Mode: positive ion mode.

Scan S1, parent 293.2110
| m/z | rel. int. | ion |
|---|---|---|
| 95.0495 | 999 | C6H7O+ |
| 151.1116 | 968 |  |
| 163.1115 | 354 | C11H15O+ |
| 95.0858 | 309 | C7H11+ |
| 81.0703 | 290 | C6H9+ |
| 107.0857 | 248 | C8H11+ |
| 149.0959 | 233 | C10H13O+ |
| 93.0702 | 210 | C7H9+ |
| 67.0547 | 203 | C5H7+ |
| 71.0860 | 201 | C5H11+ |
Identity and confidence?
[M+H-H2O]+ of FA 18:3;O2, C18H30O4; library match, given at the level the spectrum supports. tR 4.6 min.

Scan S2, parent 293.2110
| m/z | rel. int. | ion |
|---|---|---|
| 95.0495 | 999 | C6H7O+ |
| 151.1116 | 713 |  |
| 95.0858 | 542 | C7H11+ |
| 81.0703 | 518 | C6H9+ |
| 67.0548 | 438 | C5H7+ |
| 93.0702 | 417 | C7H9+ |
| 107.0858 | 377 | C8H11+ |
| 163.1116 | 377 | C11H15O+ |
| 71.0861 | 317 | C5H11+ |
| 83.0860 | 309 | C6H11+ |
Which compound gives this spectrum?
[M+H-H2O]+ of FA 18:3;O2, C18H30O4; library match, given at the level the spectrum supports. The places of the oxygens and of any double bond are not determined. tR 4.6 min.

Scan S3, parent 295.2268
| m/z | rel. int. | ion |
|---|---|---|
| 71.0861 | 999 | C5H11+ |
| 151.1117 | 984 | C10H15O+ |
| 95.0858 | 954 | C7H11+ |
| 67.0548 | 922 | C5H7+ |
| 93.0702 | 882 | C7H9+ |
| 81.0703 | 873 | C6H9+ |
| 99.0807 | 715 | C6H11O+ |
| 107.0857 | 678 | C8H11+ |
| 109.1014 | 665 | C8H13+ |
| 69.0704 | 577 | C5H9+ |
Best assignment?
FA 18:3;O, C18H30O3, [M+H]+ (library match). tR 4.6 min.

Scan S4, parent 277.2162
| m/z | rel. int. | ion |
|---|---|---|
| 93.0702 | 999 | C7H9+ |
| 81.0703 | 642 | C6H9+ |
| 107.0857 | 636 | C8H11+ |
| 121.1012 | 533 |  |
| 95.0858 | 529 | C7H11+ |
| 79.0547 | 503 | C6H7+ |
| 67.0548 | 494 | C5H7+ |
| 135.1167 | 444 |  |
| 277.2160 | 418 | precursor |
| 69.0704 | 342 | C5H9+ |
What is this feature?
[M+H]+ of FA 18:4, C18H28O2; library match, given at the level the spectrum supports. tR 4.6 min.

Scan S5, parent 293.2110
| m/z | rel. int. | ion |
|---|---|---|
| 81.0703 | 999 | C6H9+ |
| 95.0494 | 896 | C6H7O+ |
| 95.0858 | 647 | C7H11+ |
| 67.0548 | 563 | C5H7+ |
| 107.0858 | 511 | C8H11+ |
| 137.0961 | 473 | C9H13O+ |
| 109.1014 | 470 | C8H13+ |
| 109.0649 | 468 | C7H9O+ |
| 151.1116 | 451 |  |
| 119.0855 | 447 | C9H11+ |
Annotation?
FA 18:3;O2, C18H30O4, [M+H-H2O]+ (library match). tR 4.6 min.

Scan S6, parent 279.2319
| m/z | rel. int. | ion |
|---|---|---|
| 81.0703 | 999 | C6H9+ |
| 95.0859 | 836 | C7H11+ |
| 67.0548 | 693 | C5H7+ |
| 71.0861 | 378 | C5H11+ |
| 109.1013 | 338 | C8H13+ |
| 99.0807 | 251 | C6H11O+ |
| 147.1167 | 188 | C11H15+ |
| 107.0858 | 178 | C8H11+ |
| 123.1169 | 160 | C9H15+ |
| 69.0704 | 153 | C5H9+ |
Which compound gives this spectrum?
FA 18:2;O, C18H32O3, [M+H-H2O]+ (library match). tR 4.7 min.

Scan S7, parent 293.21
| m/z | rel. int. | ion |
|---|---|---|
| 81.0703 | 999 | C6H9+ |
| 67.0548 | 518 | C5H7+ |
| 95.0859 | 505 | C7H11+ |
| 151.1117 | 452 | C10H15O+ |
| 107.0858 | 451 | C8H11+ |
| 119.0856 | 444 | C9H11+ |
| 95.0495 | 424 | C6H7O+ |
| 105.0701 | 382 | C8H9+ |
| 93.0703 | 378 | C7H9+ |
| 133.1012 | 372 |  |
Best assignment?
[M+H-H2O]+ of FA 18:3;O2, C18H30O4; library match, given at the level the spectrum supports. tR 4.7 min.

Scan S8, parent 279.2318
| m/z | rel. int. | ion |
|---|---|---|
| 81.0703 | 999 | C6H9+ |
| 95.0858 | 787 | C7H11+ |
| 67.0548 | 774 | C5H7+ |
| 149.0231 | 475 |  |
| 109.1013 | 353 | C8H13+ |
| 93.0702 | 246 | C7H9+ |
| 71.0861 | 225 | C5H11+ |
| 107.0858 | 204 | C8H11+ |
| 121.1012 | 195 |  |
| 69.0705 | 195 | C5H9+ |
Identity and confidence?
C18H32O3, seen as [M+H-H2O]+: FA 18:2;O. tR 4.7 min.

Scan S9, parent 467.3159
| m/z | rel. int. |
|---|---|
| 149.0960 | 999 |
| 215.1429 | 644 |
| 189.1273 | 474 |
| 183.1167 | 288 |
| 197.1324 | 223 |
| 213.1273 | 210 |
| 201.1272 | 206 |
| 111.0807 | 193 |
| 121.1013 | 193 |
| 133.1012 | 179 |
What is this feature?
No confident match or formula. tR 4.8 min.

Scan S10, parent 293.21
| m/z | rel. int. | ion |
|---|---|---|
| 151.1116 | 999 | C10H15O+ |
| 107.0857 | 801 | C8H11+ |
| 81.0703 | 655 | C6H9+ |
| 95.0494 | 584 | C6H7O+ |
| 95.0858 | 558 | C7H11+ |
| 67.0548 | 490 | C5H7+ |
| 93.0702 | 481 | C7H9+ |
| 293.2101 | 392 | precursor |
| 119.0857 | 388 | C9H11+ |
| 79.0547 | 364 | C6H7+ |
What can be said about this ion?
C18H30O4, seen as [M+H-H2O]+: FA 18:3;O2. tR 4.8 min.

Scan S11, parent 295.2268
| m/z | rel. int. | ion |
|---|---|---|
| 67.0548 | 999 | C5H7+ |
| 81.0703 | 839 | C6H9+ |
| 93.0703 | 662 | C7H9+ |
| 107.0858 | 650 | C8H11+ |
| 109.1013 | 635 | C8H13+ |
| 95.0860 | 620 | C7H11+ |
| 69.0704 | 597 | C5H9+ |
| 97.1014 | 478 | C7H13+ |
| 121.1014 | 462 |  |
| 83.0860 | 445 | C6H11+ |
Identity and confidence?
[M+H]+ of FA 18:3;O, C18H30O3; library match, given at the level the spectrum supports. Only the carbons, unsaturation and extra oxygens of the chain are known. tR 4.8 min.

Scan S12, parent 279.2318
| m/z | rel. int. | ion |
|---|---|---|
| 81.0703 | 999 | C6H9+ |
| 95.0858 | 929 | C7H11+ |
| 67.0548 | 794 | C5H7+ |
| 109.1013 | 419 | C8H13+ |
| 69.0704 | 325 | C5H9+ |
| 107.0857 | 265 | C8H11+ |
| 123.1169 | 254 | C9H15+ |
| 93.0702 | 245 | C7H9+ |
| 135.1167 | 237 |  |
| 121.1012 | 235 |  |
What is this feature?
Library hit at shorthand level: FA 18:2;O | C18H32O3 | [M+H-H2O]+. tR 4.8 min.

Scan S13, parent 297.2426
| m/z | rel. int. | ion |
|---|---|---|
| 95.0859 | 999 | C7H11+ |
| 81.0703 | 884 | C6H9+ |
| 67.0548 | 744 | C5H7+ |
| 109.1014 | 642 | C8H13+ |
| 69.0705 | 630 | C5H9+ |
| 199.1116 | 622 |  |
| 97.1015 | 572 | C7H13+ |
| 211.1118 | 450 |  |
| 185.0960 | 425 |  |
| 125.0962 | 413 | C8H13O+ |
What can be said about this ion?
Level 3: C18H32O3 | [M+H]+ | FA 18:2;O or isomer. tR 4.8 min.

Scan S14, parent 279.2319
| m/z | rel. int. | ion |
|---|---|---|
| 81.0703 | 999 | C6H9+ |
| 95.0859 | 824 | C7H11+ |
| 67.0548 | 731 | C5H7+ |
| 109.1015 | 330 | C8H13+ |
| 71.0861 | 321 | C5H11+ |
| 85.1016 | 294 | C6H13+ |
| 93.0702 | 251 | C7H9+ |
| 113.0963 | 246 | C7H13O+ |
| 99.0807 | 244 | C6H11O+ |
| 107.0858 | 213 | C8H11+ |
What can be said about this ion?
Lipid FA 18:2;O (C18H32O3, [M+H-H2O]+), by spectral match. tR 4.9 min.

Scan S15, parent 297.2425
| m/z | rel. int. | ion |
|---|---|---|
| 71.0861 | 999 | C5H11+ |
| 95.0859 | 944 | C7H11+ |
| 81.0704 | 907 | C6H9+ |
| 99.0808 | 640 | C6H11O+ |
| 67.0548 | 620 | C5H7+ |
| 69.0705 | 475 | C5H9+ |
| 199.1118 | 407 |  |
| 109.1014 | 403 | C8H13+ |
| 283.0969 | 400 |  |
| 93.0703 | 385 | C7H9+ |
Which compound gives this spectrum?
Level 3: C18H32O3 | [M+H]+ | FA 18:2;O or isomer. tR 4.9 min.

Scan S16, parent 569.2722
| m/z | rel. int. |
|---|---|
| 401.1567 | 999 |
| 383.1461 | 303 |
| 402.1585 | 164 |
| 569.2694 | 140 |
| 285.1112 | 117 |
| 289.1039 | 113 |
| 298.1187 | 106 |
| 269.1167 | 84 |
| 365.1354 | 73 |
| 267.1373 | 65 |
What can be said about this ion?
No confident match or formula. tR 4.9 min.

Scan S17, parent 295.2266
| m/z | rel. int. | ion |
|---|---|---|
| 67.0548 | 999 | C5H7+ |
| 81.0703 | 983 | C6H9+ |
| 93.0702 | 848 | C7H9+ |
| 95.0858 | 722 | C7H11+ |
| 69.0704 | 665 | C5H9+ |
| 107.0857 | 586 | C8H11+ |
| 109.1013 | 532 | C8H13+ |
| 79.0547 | 512 | C6H7+ |
| 121.1011 | 451 |  |
| 71.0861 | 450 | C5H11+ |
Annotation?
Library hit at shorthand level: FA 18:3;O | C18H30O3 | [M+H]+. tR 4.9 min.

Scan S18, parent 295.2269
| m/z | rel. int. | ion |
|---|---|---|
| 81.0703 | 999 | C6H9+ |
| 93.0703 | 888 | C7H9+ |
| 67.0548 | 831 | C5H7+ |
| 95.0859 | 723 | C7H11+ |
| 107.0857 | 617 | C8H11+ |
| 83.0860 | 590 | C6H11+ |
| 111.0807 | 572 |  |
| 69.0705 | 543 | C5H9+ |
| 79.0547 | 520 | C6H7+ |
| 55.0549 | 496 | C4H7+ |
What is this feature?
C18H30O3, seen as [M+H]+: FA 18:3;O. The places of the oxygens and of any double bond are not determined. tR 5.0 min.

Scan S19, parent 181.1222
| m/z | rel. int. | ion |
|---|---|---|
| 181.1221 | 999 | precursor |
| 125.0597 | 473 | C7H9O2+ (C4H8 lost) |
| 135.1168 | 166 |  |
| 107.0857 | 138 | C8H11+ (C3H6O2 lost) |
| 116.9720 | 138 |  |
| 163.1116 | 135 | C11H15O+ (H2O lost) |
| 95.0858 | 134 | C7H11+ (C4H6O2 lost) |
| 93.0702 | 117 | C7H9+ (C4H8O2 lost) |
| 145.1011 | 100 | C11H13+ (2 H2O lost) |
| 111.0807 | 73 |  |
Which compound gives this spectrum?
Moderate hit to Dihydroactinidiolide, CC1(C)CCCC2(C)OC(=O)C=C12; C11H16O2 as [M+H]+. The formula is firmer than the structure. tR 5.1 min.

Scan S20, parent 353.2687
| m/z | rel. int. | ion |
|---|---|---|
| 81.0704 | 999 | C6H9+ |
| 95.0859 | 912 | C7H11+ |
| 67.0548 | 732 | C5H7+ |
| 109.1014 | 556 | C8H13+ |
| 121.1012 | 469 |  |
| 93.0702 | 463 | C7H9+ |
| 135.1167 | 446 |  |
| 107.0858 | 443 | C8H11+ |
| 261.2210 | 366 | C18H29O+ (C3H8O3 lost) |
| 149.1324 | 317 | C11H17+ |
What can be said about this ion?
MG 18:3, C21H36O4, [M+H]+ (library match). tR 5.1 min.

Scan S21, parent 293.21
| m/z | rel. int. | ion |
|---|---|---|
| 293.2108 | 999 | precursor |
| 151.1115 | 662 | C10H15O+ |
| 275.2006 | 639 | C18H27O2+ (H2O lost) |
| 95.0858 | 439 | C7H11+ |
| 133.1011 | 433 |  |
| 81.0704 | 427 | C6H9+ |
| 93.0702 | 383 | C7H9+ |
| 147.1167 | 372 | C11H15+ |
| 69.0704 | 371 | C5H9+ |
| 107.0857 | 332 | C8H11+ |
Annotation?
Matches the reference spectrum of FA 18:2;O3: C18H32O5, ion [M+H-2H2O]+. tR 5.1 min.

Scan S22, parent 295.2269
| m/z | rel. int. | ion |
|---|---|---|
| 81.0704 | 999 | C6H9+ |
| 95.0859 | 973 | C7H11+ |
| 67.0548 | 942 | C5H7+ |
| 71.0861 | 843 | C5H11+ |
| 93.0702 | 679 | C7H9+ |
| 109.1015 | 655 | C8H13+ |
| 121.1012 | 637 |  |
| 69.0705 | 609 | C5H9+ |
| 107.0857 | 592 | C8H11+ |
| 151.1117 | 588 | C10H15O+ |
What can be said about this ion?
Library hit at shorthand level: FA 18:3;O | C18H30O3 | [M+H]+. tR 5.2 min.

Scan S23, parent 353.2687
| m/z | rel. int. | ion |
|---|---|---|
| 81.0704 | 999 | C6H9+ |
| 95.0859 | 932 | C7H11+ |
| 67.0549 | 738 | C5H7+ |
| 93.0703 | 616 | C7H9+ |
| 121.1013 | 581 |  |
| 135.1168 | 556 |  |
| 109.1014 | 546 | C8H13+ |
| 107.0858 | 532 | C8H11+ |
| 261.2213 | 452 | C18H29O+ (C3H8O3 lost) |
| 149.1324 | 364 | C11H17+ |
Identity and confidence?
[M+H]+ of MG 18:3, C21H36O4; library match, given at the level the spectrum supports. The chain is known only by its carbons and double bonds. tR 5.2 min.

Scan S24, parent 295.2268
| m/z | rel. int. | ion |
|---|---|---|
| 81.0704 | 999 | C6H9+ |
| 71.0861 | 794 | C5H11+ |
| 93.0701 | 751 | C7H9+ |
| 95.0859 | 720 | C7H11+ |
| 67.0548 | 718 | C5H7+ |
| 69.0704 | 641 | C5H9+ |
| 109.1014 | 622 | C8H13+ |
| 151.1115 | 586 | C10H15O+ |
| 277.2161 | 569 | C18H29O2+ (H2O lost) |
| 83.0859 | 522 | C6H11+ |
Identity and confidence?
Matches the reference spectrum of FA 18:3;O: C18H30O3, ion [M+H]+. tR 5.3 min.

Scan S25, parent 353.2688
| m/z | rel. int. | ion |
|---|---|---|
| 81.0703 | 999 | C6H9+ |
| 95.0859 | 929 | C7H11+ |
| 67.0548 | 769 | C5H7+ |
| 93.0702 | 599 | C7H9+ |
| 121.1013 | 577 |  |
| 107.0858 | 561 | C8H11+ |
| 109.1014 | 500 | C8H13+ |
| 135.1167 | 484 |  |
| 261.2209 | 439 | C18H29O+ (C3H8O3 lost) |
| 149.1323 | 387 | C11H17+ |
What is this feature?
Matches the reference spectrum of MG 18:3: C21H36O4, ion [M+H]+. The chain is known only by its carbons and double bonds. tR 5.3 min.

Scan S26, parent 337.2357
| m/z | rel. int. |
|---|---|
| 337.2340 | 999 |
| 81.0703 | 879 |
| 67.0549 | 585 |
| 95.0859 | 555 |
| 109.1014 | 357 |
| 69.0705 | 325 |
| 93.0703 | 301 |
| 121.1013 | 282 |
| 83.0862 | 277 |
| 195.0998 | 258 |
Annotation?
No annotation. tR 5.3 min.

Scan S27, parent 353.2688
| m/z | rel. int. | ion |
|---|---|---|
| 81.0704 | 999 | C6H9+ |
| 95.0859 | 867 | C7H11+ |
| 67.0549 | 733 | C5H7+ |
| 93.0703 | 631 | C7H9+ |
| 107.0857 | 555 | C8H11+ |
| 121.1013 | 525 |  |
| 135.1167 | 422 |  |
| 109.1014 | 405 | C8H13+ |
| 79.0548 | 352 | C6H7+ |
| 149.1325 | 335 | C11H17+ |
Annotation?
Lipid MG 18:3 (C21H36O4, [M+H]+), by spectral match. The chain is known only by its carbons and double bonds. tR 5.3 min.

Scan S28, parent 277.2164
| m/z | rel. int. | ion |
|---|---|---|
| 93.0702 | 999 | C7H9+ |
| 135.1168 | 697 |  |
| 121.1013 | 675 |  |
| 107.0857 | 658 | C8H11+ |
| 79.0547 | 594 | C6H7+ |
| 81.0704 | 403 | C6H9+ |
| 95.0859 | 337 | C7H11+ |
| 149.1324 | 275 | C11H17+ |
| 67.0548 | 253 | C5H7+ |
| 69.0704 | 165 | C5H9+ |
Annotation?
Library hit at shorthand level: FA 18:3;O | C18H30O3 | [M+H-H2O]+. tR 5.4 min.

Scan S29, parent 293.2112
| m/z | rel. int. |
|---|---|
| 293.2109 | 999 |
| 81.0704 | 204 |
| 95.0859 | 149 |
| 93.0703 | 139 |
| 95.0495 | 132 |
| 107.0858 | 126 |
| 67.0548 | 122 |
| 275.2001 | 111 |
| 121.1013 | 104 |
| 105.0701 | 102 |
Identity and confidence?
No confident match or formula. tR 5.4 min.

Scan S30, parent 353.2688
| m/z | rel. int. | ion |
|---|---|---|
| 81.0703 | 999 | C6H9+ |
| 95.0859 | 770 | C7H11+ |
| 67.0548 | 710 | C5H7+ |
| 107.0858 | 548 | C8H11+ |
| 93.0703 | 535 | C7H9+ |
| 121.1013 | 475 |  |
| 135.1168 | 440 |  |
| 109.1013 | 372 | C8H13+ |
| 79.0547 | 319 | C6H7+ |
| 149.1323 | 297 | C11H17+ |
What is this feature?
MG 18:3, C21H36O4, [M+H]+ (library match). tR 5.4 min.

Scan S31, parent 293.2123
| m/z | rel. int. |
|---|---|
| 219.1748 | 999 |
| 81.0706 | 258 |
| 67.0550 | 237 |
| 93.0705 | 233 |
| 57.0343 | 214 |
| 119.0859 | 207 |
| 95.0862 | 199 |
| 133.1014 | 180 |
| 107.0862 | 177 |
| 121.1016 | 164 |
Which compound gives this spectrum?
No confident match or formula. tR 5.5 min.

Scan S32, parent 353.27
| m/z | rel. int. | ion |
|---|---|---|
| 81.0706 | 999 | C6H9+ |
| 95.0861 | 931 | C7H11+ |
| 93.0705 | 737 | C7H9+ |
| 67.0550 | 708 | C5H7+ |
| 107.0860 | 606 | C8H11+ |
| 121.1015 | 566 |  |
| 135.1172 | 500 |  |
| 109.1016 | 418 | C8H13+ |
| 149.1327 | 370 | C11H17+ |
| 261.2217 | 343 | C18H29O+ (C3H8O3 lost) |
Which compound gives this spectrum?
MG 18:3, C21H36O4, [M+H]+ (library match). Double-bond position and branching are not determined. tR 5.5 min.

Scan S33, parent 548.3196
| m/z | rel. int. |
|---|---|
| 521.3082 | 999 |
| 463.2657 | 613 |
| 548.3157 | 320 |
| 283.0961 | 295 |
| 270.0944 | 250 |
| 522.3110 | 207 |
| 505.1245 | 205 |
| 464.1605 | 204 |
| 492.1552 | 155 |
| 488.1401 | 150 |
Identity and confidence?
No annotation. tR 5.5 min.

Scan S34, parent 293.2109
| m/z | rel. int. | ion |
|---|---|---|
| 125.0961 | 999 | C8H13O+ |
| 55.0185 | 927 | C3H3O+ |
| 81.0703 | 845 | C6H9+ |
| 95.0496 | 794 | C6H7O+ |
| 55.0549 | 734 | C4H7+ |
| 93.0702 | 696 | C7H9+ |
| 151.1115 | 680 | C10H15O+ |
| 67.0548 | 659 | C5H7+ |
| 95.0858 | 638 | C7H11+ |
| 107.0858 | 610 | C8H11+ |
Which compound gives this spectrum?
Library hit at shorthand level: FA 18:3;O2 | C18H30O4 | [M+H-H2O]+. The places of the oxygens and of any double bond are not determined. tR 5.5 min.

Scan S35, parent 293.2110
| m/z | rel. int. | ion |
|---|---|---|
| 149.0960 | 999 | C10H13O+ |
| 107.0857 | 736 | C8H11+ |
| 79.0547 | 582 | C6H7+ |
| 93.0702 | 467 | C7H9+ |
| 67.0548 | 463 | C5H7+ |
| 97.1015 | 444 | C7H13+ |
| 125.0961 | 417 | C8H13O+ |
| 81.0703 | 414 | C6H9+ |
| 55.0549 | 378 | C4H7+ |
| 109.1014 | 304 | C8H13+ |
What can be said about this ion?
FA 18:3;O2, C18H30O4, [M+H-H2O]+ (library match). tR 5.5 min.

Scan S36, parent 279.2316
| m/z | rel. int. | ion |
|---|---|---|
| 81.0703 | 999 | C6H9+ |
| 95.0858 | 887 | C7H11+ |
| 67.0548 | 762 | C5H7+ |
| 109.1013 | 318 | C8H13+ |
| 123.1168 | 175 | C9H15+ |
| 69.0704 | 114 | C5H9+ |
| 93.0702 | 107 | C7H9+ |
| 121.1012 | 103 |  |
| 107.0858 | 93 | C8H11+ |
| 137.1326 | 89 | C10H17+ |
What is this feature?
Lipid FA 18:2;O (C18H32O3, [M+H-H2O]+), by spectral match. tR 5.6 min.

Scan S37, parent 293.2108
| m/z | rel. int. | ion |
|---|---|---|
| 149.0959 | 999 | C10H13O+ |
| 97.0651 | 725 | C6H9O+ |
| 107.0857 | 664 | C8H11+ |
| 81.0703 | 528 | C6H9+ |
| 67.0548 | 505 | C5H7+ |
| 79.0547 | 487 | C6H7+ |
| 93.0702 | 474 | C7H9+ |
| 95.0493 | 459 | C6H7O+ |
| 55.0549 | 439 | C4H7+ |
| 95.0858 | 392 | C7H11+ |
Best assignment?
FA 18:3;O2, C18H30O4, [M+H-H2O]+ (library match). The places of the oxygens and of any double bond are not determined. tR 5.6 min.

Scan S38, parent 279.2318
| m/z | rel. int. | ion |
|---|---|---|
| 81.0704 | 999 | C6H9+ |
| 95.0859 | 929 | C7H11+ |
| 67.0548 | 808 | C5H7+ |
| 109.1014 | 335 | C8H13+ |
| 123.1169 | 169 | C9H15+ |
| 69.0705 | 100 | C5H9+ |
| 121.1013 | 96 |  |
| 93.0703 | 95 | C7H9+ |
| 107.0858 | 93 | C8H11+ |
| 137.1325 | 82 | C10H17+ |
Best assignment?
FA 18:3, C18H30O2, [M+H]+ (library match). tR 5.6 min.

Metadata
Species: Euphorbiaceae
Acquired on: Q-Exactive Plus
Preparation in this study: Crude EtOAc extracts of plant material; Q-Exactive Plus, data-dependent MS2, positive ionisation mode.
Extract: ethyl acetate
Material: plant crude extract
Setting: New Caledonia
Method: Q-Exactive Plus, ddMS2, positive mode
Title: New Caledonian Euphorbiaceae part1
Accession: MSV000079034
